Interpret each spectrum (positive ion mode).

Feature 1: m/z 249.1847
249.184 100 C16H25O2+ (precursor)
193.122 32 C12H17O2+
81.070 30 C6H9+
121.101 24 C9H13+
107.086 20 C8H11+
133.101 18 C10H13+
135.117 18 C10H15+
95.086 11 C7H11+
231.175 10 C16H23O+
119.086 10 C9H11+
93.070 9 C7H9+
79.054 8 C6H7+
147.117 8 C11H15+
145.102 7 C11H13+
-> Ion formula C16H25O2+; adduct and structure open. Possibly formed in the source. Estimated probability 0.95. Retention time: 6.3 min.

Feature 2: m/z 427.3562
205.159 100 C14H21O+
95.086 83 C7H11+
189.164 74 C14H21+
109.101 69 C8H13+
175.148 66 C13H19+
201.164 60 C15H21+
133.101 57 C10H13+
97.065 56 C6H9O+
81.070 53 C6H9+
121.101 52 C9H13+
193.159 52 C13H21O+
107.085 50 C8H11+
119.086 48 C9H11+
161.133 47 C12H17+
-> Ion formula C29H47O2+; adduct and structure open. Class: Prenol lipids. Estimated probability 1.00. Retention time: 6.5 min.

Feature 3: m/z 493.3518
165.091 100 C10H13O2+
205.122 27 C13H17O2+
439.320 21 C29H43O3+
203.107 13 C13H15O2+
95.086 8 C7H11+
191.107 7 C12H15O2+
149.096 7 C10H13O+
81.070 7 C6H9+
109.101 7 C8H13+
457.331 6 C29H45O4+
137.096 6 C9H13O+
177.091 6 C11H13O2+
166.094 5
69.070 5 C5H9+
-> Ion C29H49O6+, likely [M+H]+ of C29H48O6; structure open. Class: Prenol lipids. Estimated probability 0.94. Retention time: 6.3 min.

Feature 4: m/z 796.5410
89.060 100 C4H9O2+
133.086 59 C6H13O3+
57.070 38 C4H9+
87.044 32 C4H7O2+
277.216 26 C18H29O2+
233.190 22 C16H25O+
177.112 13 C8H17O4+
121.065 13 C8H9O+
147.080 12 C10H11O+
131.070 9 C6H11O3+
165.091 7 C10H13O2+
175.097 6 C8H15O4+
149.096 5 C10H13O+
447.347 4
-> Ion C40H78NO14+, likely [M+NH4]+ of C40H74O14; structure open. Class: Benzene and substituted derivatives. Estimated probability 0.98. Retention time: 6.4 min.
Possible structures for C40H74O14 [M+NH4]+ (probability): Triton X-100.13, CC(C)(C)CC(C)(C)c1ccc(OCCOCCOCCOCCOCCOCCOCCOCCOCCOCCOCCOCCOCCO)cc1, p=48%; CCCCCCCCc1ccc(OCCOCCOCCOCCOCCOCCOCCOCCOCCOCCOCCOCCOCCO)cc1, p=15%; none of these, p=37%

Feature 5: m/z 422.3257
309.257 100 C23H33+
355.263 75 C24H35O2+
373.274 60 C24H37O3+
405.300 42 C25H41O4+
145.101 33 C11H13+
337.253 30 C24H33O+
369.279 28 C25H37O2+
215.179 20 C16H23+
57.070 14 C4H9+
213.164 14 C16H21+
95.086 14 C7H11+
149.133 12 C11H17+
310.260 12
109.101 11 C8H13+
-> Ion formula C25H44NO4+; adduct and structure open. Class: Steroids and steroid derivatives. Estimated probability 1.00. Retention time: 6.3 min.

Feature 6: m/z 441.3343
441.334 100 C29H45O3+ (precursor)
149.096 84 C10H13O+
109.101 16 C8H13+
81.070 14 C6H9+
165.092 11 C10H13O2+
95.086 11 C7H11+
121.101 10 C9H13+
107.086 8 C8H11+
135.117 7 C10H15+
119.085 7 C9H11+
145.101 6 C11H13+
189.163 6 C14H21+
123.117 6 C9H15+
69.070 6 C5H9+
-> Ion formula C29H45O3+; adduct and structure open. Estimated probability 1.00. Retention time: 6.5 min.
Possible structures (probability): 13'-hydroxy-alpha-tocotrienol, CC(=CCCC(C)=CCCC(C)=CCCC1(C)CCc2c(C)c(O)c(C)c(C)c2O1)CO as [M+H]+, p=10%; CC(C)C1=C2C3CCC4C(C)(CCC5C(C)(C)C(O)CCC54C)C3CCC2(C=O)CC1=O as [M+H]+, p=6%; CC(=CCCC(C)=CCCC(C)=CCCC(C)(O)CCc1c(C)c(O)c(C)c(C)c1O)CO as [M+H-H2O]+, p=4%; CC1C(=O)CCC2C3(C)CCC4CC5CC(C)(C)CCC5(C)CC4(C)C3C(=O)CC12C=O as [M+H]+, p=3%; none of these, p=77%

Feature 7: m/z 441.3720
109.101 100 C8H13+
95.086 95 C7H11+
81.070 57 C6H9+
191.180 56 C14H23+
135.117 56 C10H15+
121.101 56 C9H13+
203.180 53 C15H23+
107.085 49 C8H11+
149.132 47 C11H17+
175.148 45 C13H19+
133.101 44 C10H13+
123.117 43 C9H15+
147.116 41 C11H15+
93.070 40 C7H9+
-> Ion formula C30H49O2+; adduct and structure open. Class: Prenol lipids. Estimated probability 1.00. Retention time: 6.3 min.

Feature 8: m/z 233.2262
121.101 100 C9H13+
233.227 77 C17H29+ (precursor)
95.085 69 C7H11+
135.117 61 C10H15+
81.070 55 C6H9+
107.086 30 C8H11+
109.101 27 C8H13+
67.055 25 C5H7+
93.070 23 C7H9+
149.133 19 C11H17+
79.055 14 C6H7+
69.070 8 C5H9+
137.133 8 C10H17+
151.148 7 C11H19+
-> Ion formula C17H29+; adduct and structure open. Estimated probability 1.00. Retention time: 6.2 min.

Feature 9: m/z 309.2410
67.055 100 C5H7+
81.070 90 C6H9+
95.085 82 C7H11+
291.195 77
165.091 74 C10H13O2+
93.070 61 C7H9+
109.101 46 C8H13+
107.086 46 C8H11+
79.054 41 C6H7+
309.238 38
121.101 30 C9H13+
171.102 21
245.190 21
55.055 21 C4H7+
-> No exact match. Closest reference: FA 18:2 ([M+H-H2O]+ 263.2369), shifted by +46.0055 (+CH2O2). Ion formula C19H33O3+. The scaffold is a hypothesis. Retention time: 6.2 min.

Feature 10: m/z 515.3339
515.332 100 C29H48NaO6+ (precursor)
497.323 30 C29H46NaO5+
498.325 3
479.308 2
81.070 2 C6H9+
95.085 2 C7H11+
133.100 1
109.101 1
67.054 1
79.054 1
223.169 1
447.348 1
93.070 1
121.101 1
-> Ion C29H48NaO6+, likely [M+Na]+ of C29H48O6; structure open. Estimated probability 0.94. Retention time: 6.3 min.

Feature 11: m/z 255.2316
57.070 100 C4H9+
83.086 86 C6H11+
69.070 82 C5H9+
219.211 82 C16H27+
135.117 72 C10H15+
71.086 64 C5H11+
95.086 61 C7H11+
97.101 60 C7H13+
81.070 58 C6H9+
121.101 53 C9H13+
149.132 49
107.085 47 C8H11+
93.070 40 C7H9+
163.148 38
-> Ion formula C16H31O2+; adduct and structure open. Class: Fatty Acyls. Estimated probability 1.00. Retention time: 6.2 min.

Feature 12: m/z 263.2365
263.237 100 C18H31O+ (precursor)
95.086 73 C7H11+
81.070 69 C6H9+
245.226 64 C18H29+
109.101 52 C8H13+
67.055 39 C5H7+
123.117 28 C9H15+
133.101 25 C10H13+
161.133 21 C12H17+
121.101 21 C9H13+
147.117 20 C11H15+
119.086 18 C9H11+
135.117 18 C10H15+
93.070 16 C7H9+
-> Ion formula C18H31O+; adduct and structure open. Class: Fatty Acyls. Estimated probability 1.00. Retention time: 6.5 min.

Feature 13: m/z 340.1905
340.191 100 C21H26NO3+ (precursor)
112.076 95 C6H10NO+
179.130 62 C11H17NO+•
131.049 51 C9H7O+
161.060 46 C10H9O2+
138.091 13 C8H12NO+
86.096 13 C5H12N+
84.081 12 C5H10N+
69.070 11 C5H9+
164.107 10 C10H14NO+
227.107 8 C15H15O2+
103.054 7 C8H7+
322.274 6
323.195 6
-> Ion formula C21H26NO3+; adduct and structure open. Class: Benzodioxoles. Estimated probability 0.99. Retention time: 6.3 min.

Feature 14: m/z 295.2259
179.143 100 C12H19O+
71.086 39 C5H11+
135.117 38 C10H15+
93.070 34 C7H9+
99.080 33 C6H11O+
277.216 31 C18H29O2+
81.070 28 C6H9+
121.101 27 C9H13+
107.086 24 C8H11+
95.085 21 C7H11+
79.054 19 C6H7+
67.055 17 C5H7+
149.132 12 C11H17+
151.112 12 C10H15O+
-> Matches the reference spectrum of FA 18:3;O: C18H30O3, ion [M+H]+. The places of the oxygens and of any double bond are not determined. Belongs to fatty acid. Retention time: 6.4 min.

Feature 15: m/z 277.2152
277.216 100 C18H29O2+ (precursor)
135.117 84 C10H15+
93.070 82 C7H9+
179.143 70 C12H19O+
107.085 61 C8H11+
81.070 58 C6H9+
121.101 55 C9H13+
79.054 46 C6H7+
95.086 44 C7H11+
71.086 41 C5H11+
67.055 32 C5H7+
235.169 28 C15H23O2+
99.080 25 C6H11O+
149.133 25 C11H17+
-> Ion formula C18H29O2+; adduct and structure open. Estimated probability 1.00. Retention time: 6.4 min.

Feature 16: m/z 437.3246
95.085 100 C7H11+
137.096 99 C9H13O+
109.101 63 C8H13+
437.327 49 C26H45O5+ (precursor)
81.070 46 C6H9+
119.086 46 C9H11+
93.070 35 C7H9+
165.091 30 C10H13O2+
107.085 24 C8H11+
67.055 24 C5H7+
135.117 22 C10H15+
155.106 21 C9H15O2+
149.096 21 C10H13O+
91.054 20 C7H7+
-> Ion formula C26H45O5+; adduct and structure open. Estimated probability 0.99. Retention time: 6.3 min.

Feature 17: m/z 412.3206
412.321 100 C27H42NO2+ (precursor)
395.293 22 C27H39O2+
344.225 14
109.101 9 C8H13+
135.080 8 C9H11O+
95.085 8 C7H11+
81.070 7 C6H9+
394.310 7 C27H40NO+
107.085 6 C8H11+
165.091 6 C10H13O2+
93.070 6 C7H9+
121.101 6 C9H13+
119.085 6 C9H11+
343.222 6
-> Ion formula C27H42NO2+; adduct and structure open. Estimated probability 0.92. Retention time: 6.5 min.

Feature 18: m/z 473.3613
437.341 100 C30H45O2+
473.361 94 C30H49O4+ (precursor)
455.352 94 C30H47O3+
121.101 32 C9H13+
135.117 29 C10H15+
95.085 27 C7H11+
215.143 24 C15H19O+
229.159 24 C16H21O+
201.164 22 C15H21+
149.096 22 C10H13O+
107.086 21 C8H11+
109.101 18 C8H13+
189.164 18 C14H21+
456.354 16
-> Ion formula C30H49O4+; adduct and structure open. Class: Prenol lipids. Estimated probability 1.00. Retention time: 6.4 min.

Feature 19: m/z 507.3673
81.070 100 C6H9+
95.086 69 C7H11+
69.070 54 C5H9+
67.055 51 C5H7+
109.101 45 C8H13+
93.070 45 C7H9+
121.101 40 C9H13+
99.081 37
107.085 36 C8H11+
119.086 34 C9H11+
135.117 32 C10H15+
471.346 32
453.337 31
133.101 30 C10H13+
-> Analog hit: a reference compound | CC(C(O)C=CC(C)(C)O)C1CCC2(C)C3C(=O)C=C4C(CCC(O)C4(C)C)C3(C)CCC12C | [M+H]+ | delta +34.0055 | +H2O2. Likely C30H50O6, observed as [M+H]+. Most simply two hydroxyls across a double bond, position undetermined. The link is tentative. Retention time: 6.4 min.

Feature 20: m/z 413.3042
395.294 100 C27H39O2+
119.086 53 C9H11+
81.070 35 C6H9+
109.101 34 C8H13+
95.086 30 C7H11+
159.117 27 C12H15+
97.101 26 C7H13+
121.101 24 C9H13+
107.085 22 C8H11+
145.101 21 C11H13+
161.132 21 C12H17+
133.101 21 C10H13+
344.226 20
253.195 20 C19H25+
-> Ion formula C27H41O3+; adduct and structure open. Class: Steroids and steroid derivatives. Estimated probability 1.00. Retention time: 6.5 min.

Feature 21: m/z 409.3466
149.096 100 C10H13O+
409.349 76 C29H45O+ (precursor)
95.085 62 C7H11+
109.101 52 C8H13+
81.070 40 C6H9+
203.180 40 C15H23+
107.086 34 C8H11+
177.163 34 C13H21+
121.101 34 C9H13+
119.086 31 C9H11+
135.117 30 C10H15+
189.164 27 C14H21+
147.117 27 C11H15+
93.070 26 C7H9+
-> Ion formula C29H45O+; adduct and structure open. Estimated probability 0.99. Retention time: 6.5 min.

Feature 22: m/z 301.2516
283.241 100 C21H31+
301.252 54 C21H33O+ (precursor)
135.117 20 C10H15+
147.117 19 C11H15+
95.086 18 C7H11+
161.133 17 C12H17+
81.070 17 C6H9+
149.133 14 C11H17+
187.148 13 C14H19+
173.132 13 C13H17+
284.245 13
201.164 12 C15H21+
121.101 12 C9H13+
109.101 12 C8H13+
-> Ion formula C21H33O+; adduct and structure open. Class: Steroids and steroid derivatives. Estimated probability 1.00. Retention time: 6.4 min.

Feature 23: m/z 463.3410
69.070 100 C5H9+
135.117 62 C10H15+
95.085 54 C7H11+
93.070 53 C7H9+
149.096 49 C10H13O+
81.070 46 C6H9+
139.112 37 C9H15O+
463.347 32 C28H47O5+ (precursor)
109.101 32 C8H13+
279.232 28 C18H31O2+
67.055 28 C5H7+
107.085 28 C8H11+
121.101 27 C9H13+
79.054 26 C6H7+
-> Ion formula C28H47O5+; adduct and structure open. Estimated probability 0.95. Retention time: 6.3 min.

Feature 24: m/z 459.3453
165.091 100 C10H13O2+
459.349 94 C29H47O4+ (precursor)
95.086 71 C7H11+
109.101 59 C8H13+
81.070 55 C6H9+
123.117 47 C9H15+
149.096 38 C10H13O+
121.101 29 C9H13+
69.070 28 C5H9+
151.076 28 C9H11O2+
133.101 27 C10H13+
135.117 26 C10H15+
107.086 26 C8H11+
166.095 25
-> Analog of Ergosterol peroxide (CC(C)C(C)C=CC(C)C1CCC2C1(C)CCC1C23C=CC2(CC(O)CCC12C)OO3); mass difference +30.0106, +CH2O. Ion C29H47O4+, neutral C29H46O4. The link is tentative. Retention time: 6.2 min.

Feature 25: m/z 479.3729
165.091 100 C10H13O2+
81.070 25 C6H9+
95.085 21 C7H11+
205.122 20 C13H17O2+
69.070 17 C5H9+
425.343 15 C29H45O2+
109.101 15 C8H13+
137.132 12 C10H17+
123.117 10 C9H15+
191.107 9 C12H15O2+
149.096 9 C10H13O+
83.086 7 C6H11+
97.101 7 C7H13+
93.070 7 C7H9+
-> Ion formula C29H51O5+; adduct and structure open. Class: Prenol lipids. Estimated probability 0.99. Retention time: 6.4 min.

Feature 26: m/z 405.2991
309.257 100 C23H33+
355.263 56 C24H35O2+
145.101 42 C11H13+
373.274 29 C24H37O3+
337.252 25 C24H33O+
369.279 20 C25H37O2+
149.132 18 C11H17+
215.179 17 C16H23+
310.260 14
213.163 13 C16H21+
201.164 12 C15H21+
405.301 12 C25H41O4+ (precursor)
95.085 12 C7H11+
199.148 11 C15H19+
-> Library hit: methyl (3alpha)-3-hydroxy-12-oxocholan-24-oate; C25H40O4; [M+H]+; COC(=O)CCC(C)C1CCC2C3CCC4CC(O)CCC4(C)C3CC(=O)C12C. Isomers are not excluded. (Steroids and steroid derivatives). Retention time: 6.3 min.

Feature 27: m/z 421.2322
421.232 100 C18H39NaO7P+ (precursor)
146.982 46 C2H5NaO4P+
321.144 33 C12H27NaO6P+
221.056 11 C6H15NaO5P+
203.044 10 C6H13NaO4P+
367.300 9
403.320 7
368.302 5
109.101 5 C8H13+
113.096 4 C7H13O+
165.090 4 C10H13O2+
95.086 3 C7H11+
81.070 2 C6H9+
141.089 2
-> Ion C18H39NaO7P+, likely [M+Na]+ of C18H39O7P; structure open. Class: Organic phosphoric acids and derivatives. Estimated probability 0.94. Retention time: 6.5 min.
Possible structures for C18H39O7P [M+Na]+ (probability): Tri(butoxyethyl)phosphate, CCCCOCCOP(=O)(OCCOCCCC)OCCOCCCC, p=16%; none of these, p=84%

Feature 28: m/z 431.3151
413.305 100 C27H41O3+
395.295 72 C27H39O2+
271.205 71 C19H27O+
253.195 47 C19H25+
90.977 25
158.964 22
157.101 21 C12H13+
109.101 19 C8H13+
159.117 18 C12H15+
414.308 16
226.952 16
95.085 15 C7H11+
81.070 14 C6H9+
121.101 14 C9H13+
-> Ion formula C27H43O4+; adduct and structure open. Class: Steroids and steroid derivatives. Estimated probability 1.00. Retention time: 6.5 min.

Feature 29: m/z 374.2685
374.269 100 C23H36NO3+ (precursor)
123.044 98 C7H7O2+
301.179 25 C19H25O3+
163.075 23 C10H11O2+
149.060 15 C9H9O2+
107.049 13 C7H7O+
355.264 12
81.070 11 C6H9+
74.097 10 C4H12N+
95.085 9 C7H11+
356.266 8
67.055 7 C5H7+
333.150 7
81.034 6 C5H5O+
-> Ion C23H36NO3+, likely [M+H]+ of C23H35NO3; structure open. Class: Phenols. Estimated probability 0.95. Retention time: 6.3 min.
Possible structures for C23H35NO3 [M+H]+ (probability): CC(C)CNC(=O)C=CC=CCCCCCCCCc1ccc(O)c(O)c1 (in silico), p=20%; none of these, p=80%

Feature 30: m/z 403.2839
177.091 100 C11H13O2+
191.107 80 C12H15O2+
205.122 71 C13H17O2+
151.075 64 C9H11O2+
403.281 21 C25H39O4+ (precursor)
95.085 12 C7H11+
149.096 10 C10H13O+
81.070 10 C6H9+
133.065 9 C9H9O+
219.138 8 C14H19O2+
385.273 5 C25H37O3+
69.070 5 C5H9+
109.101 5 C8H13+
206.125 4
-> Ion formula C25H39O4+; adduct and structure open. Class: Prenol lipids. Estimated probability 0.99. Retention time: 6.2 min.

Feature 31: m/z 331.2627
331.263 100 C22H35O2+ (precursor)
121.101 78 C9H13+
95.085 67 C7H11+
109.101 53 C8H13+
191.179 36 C14H23+
81.070 34 C6H9+
107.086 33 C8H11+
135.117 33 C10H15+
235.169 31 C15H23O2+
133.101 29 C10H13+
123.117 27 C9H15+
163.148 25 C12H19+
175.148 23 C13H19+
217.196 23 C16H25+
-> Ion formula C22H35O2+; adduct and structure open. Class: Fatty Acyls. Estimated probability 1.00. Retention time: 6.1 min.

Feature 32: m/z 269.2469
95.086 100 C7H11+
121.101 92 C9H13+
81.070 87 C6H9+
87.044 74 C4H7O2+
135.117 73 C10H15+
67.055 52 C5H7+
109.101 44 C8H13+
69.070 43 C5H9+
93.070 39 C7H9+
83.086 32 C6H11+
55.055 31 C4H7+
107.085 29 C8H11+
269.248 29 C17H33O2+ (precursor)
101.060 29 C5H9O2+
-> Ion formula C17H33O2+; adduct and structure open. Estimated probability 1.00. Retention time: 6.2 min.

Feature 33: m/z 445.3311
445.336 100 C28H45O4+ (precursor)
165.091 73 C10H13O2+
95.086 53 C7H11+
151.076 48 C9H11O2+
109.101 47 C8H13+
81.070 38 C6H9+
69.070 37 C5H9+
166.094 36
93.070 35 C7H9+
149.096 32 C10H13O+
427.320 31 C28H43O3+
409.308 30
107.085 29 C8H11+
67.054 29 C5H7+
-> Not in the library, but it fragments like Ergosterol peroxide (CC(C)C(C)C=CC(C)C1CCC2C1(C)CCC1C23C=CC2(CC(O)CCC12C)OO3) offset by +15.9949 = +O. That gives C28H44O4 ([M+H]+). The formula is firmer than the structure. Retention time: 6.3 min.

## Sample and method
Species: Homo sapiens
MS platform: Q Exactive
Preparation in this study: Fecal samples (200 mg in 1 ml) extracted and analysed by C18 reversed-phase UHPLC on a Thermo Q Exactive in positive mode.
Run details: treatment: stored dry (no buffer); material: stool; method: C18 RP UHPLC positive, Q Exactive
Title: Neurogerm Core buffer-stored samples.
MassIVE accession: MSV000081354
